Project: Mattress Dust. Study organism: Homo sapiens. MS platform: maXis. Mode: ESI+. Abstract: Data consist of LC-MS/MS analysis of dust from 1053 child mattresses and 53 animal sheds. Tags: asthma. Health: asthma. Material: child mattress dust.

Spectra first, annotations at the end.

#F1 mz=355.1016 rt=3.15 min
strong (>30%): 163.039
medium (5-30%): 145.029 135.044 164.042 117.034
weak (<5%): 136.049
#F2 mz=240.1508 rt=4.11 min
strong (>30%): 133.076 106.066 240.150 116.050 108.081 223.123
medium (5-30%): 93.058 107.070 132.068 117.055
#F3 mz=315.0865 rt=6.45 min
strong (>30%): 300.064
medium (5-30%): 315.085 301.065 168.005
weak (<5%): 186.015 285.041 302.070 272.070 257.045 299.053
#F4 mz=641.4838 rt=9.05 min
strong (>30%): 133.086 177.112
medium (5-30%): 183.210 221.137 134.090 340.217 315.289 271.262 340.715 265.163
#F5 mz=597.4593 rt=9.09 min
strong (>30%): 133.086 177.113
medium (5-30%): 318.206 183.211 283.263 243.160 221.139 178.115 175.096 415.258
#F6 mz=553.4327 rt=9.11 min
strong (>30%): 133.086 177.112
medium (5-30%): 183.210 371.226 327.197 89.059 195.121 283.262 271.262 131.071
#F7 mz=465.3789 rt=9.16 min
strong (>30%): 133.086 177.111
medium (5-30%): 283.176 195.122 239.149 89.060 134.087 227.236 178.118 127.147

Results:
F1 (355.1016): Putatively Chlorogenic Acid (C16H18O9, [M+H]+): O=C(C=Cc1ccc(O)c(O)c1)OC1CC(O)(C(=O)O)CC(O)C1O Could also be Cryptochlorogenic acid (O=C(C=Cc1ccc(O)c(O)c1)OC1C(O)CC(O)(C(=O)O)CC1O). (Organic oxygen compounds > Organooxygen compounds).
Fragment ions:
  163.039 C9H7O3+ loss of C7H12O6
  145.029 C9H5O2+
  135.044 C8H7O2+
  117.034 C8H5O+
F2 (240.1508): Putatively Ditolylguanidine (C15H17N3, [M+H]+): Cc1ccccc1N=C(N)Nc1ccccc1C. Class: Benzenoids / Benzene and substituted derivatives.
Fragment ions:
  240.150 C15H18N3+ precursor
  223.123 C15H15N2+ loss of NH3
  116.050 C8H6N+ loss of C7H12N2
  108.081 C7H10N+ from *Nc1ccccc1C
  106.066 C7H8N+ from *Nc1ccccc1C
F3 (315.0865): Putatively Pectolinarigenin (C17H14O6, [M+H]+): COc1ccc(-c2cc(=O)c3c(O)c(OC)c(O)cc3o2)cc1 Ambiguous: Velutin (COc1cc(O)c2c(=O)cc(-c3ccc(O)c(OC)c3)oc2c1) fits too. Compound class: Phenylpropanoids and polyketides > Flavonoids.
Fragment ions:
  315.085 C17H15O6+ precursor
  299.053 C16H11O6+ loss of CH4
  285.041 C15H9O6+ loss of C2H6
  257.045 C14H9O5+ loss of C3H6O
F4 (641.4838): C33H69O11+; most likely C33H68O11 as [M+H]+. No structure assigned. Likely class: Organooxygen compounds. Estimated probability 0.96.
Fragment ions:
  315.289 C19H39O3+
  271.262 C17H35O2+
  265.163 C12H25O6+
  183.210 C13H27+
Possible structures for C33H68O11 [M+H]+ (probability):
  35% C13-Alcohol-10-ethoxylate, CCCCCCCCCCCCCOCCOCCOCCOCCOCCOCCOCCOCCOCCOCCO
  5% CC(C)CCCCCCCCCCOCCOCCOCCOCCOCCOCCOCCOCCOCCOCCO
  60% not listed
F5 (597.4593): C31H65O10+; most likely C31H64O10 as [M+H]+. No structure assigned. Likely class: Organooxygen compounds.
Fragment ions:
  283.263 C18H35O2+
  243.160 C13H23O4+
  183.211 C13H27+
  175.096 C8H15O4+
Possible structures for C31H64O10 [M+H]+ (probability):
  44% CCCCCCCCCCCCCOCCOCCOCCOCCOCCOCCOCCOCCOCCO
  6% CC(C)CCCCCCCCCCOCCOCCOCCOCCOCCOCCOCCOCCOCCO
  3% CCCCCCCCCCC(C)COCCOCCOCCOCCOCCOCCOCCOCCOCCO
  3% CCC(C)CCCCCCCCCOCCOCCOCCOCCOCCOCCOCCOCCOCCO (in silico)
  44% not listed
F6 (553.4327): C29H61O9+; most likely C29H60O9 as [M+H]+. No structure assigned. Likely class: Organooxygen compounds.
Fragment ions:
  371.226 C16H35O9+ loss of C13H26
  283.262 C18H35O2+
  271.262 C17H35O2+
  195.121 C8H19O5+
  183.210 C13H27+
  131.071 C6H11O3+
  89.059 C4H9O2+
Possible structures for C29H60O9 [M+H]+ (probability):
  36% CCCCCCCCCCCCCOCCOCCOCCOCCOCCOCCOCCOCCO
  5% CC(C)CCCCCCCCCCOCCOCCOCCOCCOCCOCCOCCOCCO
  59% not listed
F7 (465.3789): C25H53O7+; most likely C25H52O7 as [M+H]+. No structure assigned. Likely class: Organooxygen compounds. Estimated probability 0.94.
Fragment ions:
  283.176 C12H27O7+ loss of C13H26
  239.149 C10H23O6+
  227.236 C15H31O+
  195.122 C8H19O5+
  127.147 C9H19+
Possible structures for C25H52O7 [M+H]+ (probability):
  30% CCCCCCCCCCCCCOCCOCCOCCOCCOCCOCCO
  9% CC(C)CCCCCCCCCCOCCOCCOCCOCCOCCOCCO
  3% CCCCCCC(C)CCCCCOCCOCCOCCOCCOCCOCCO (in silico)
  58% not listed
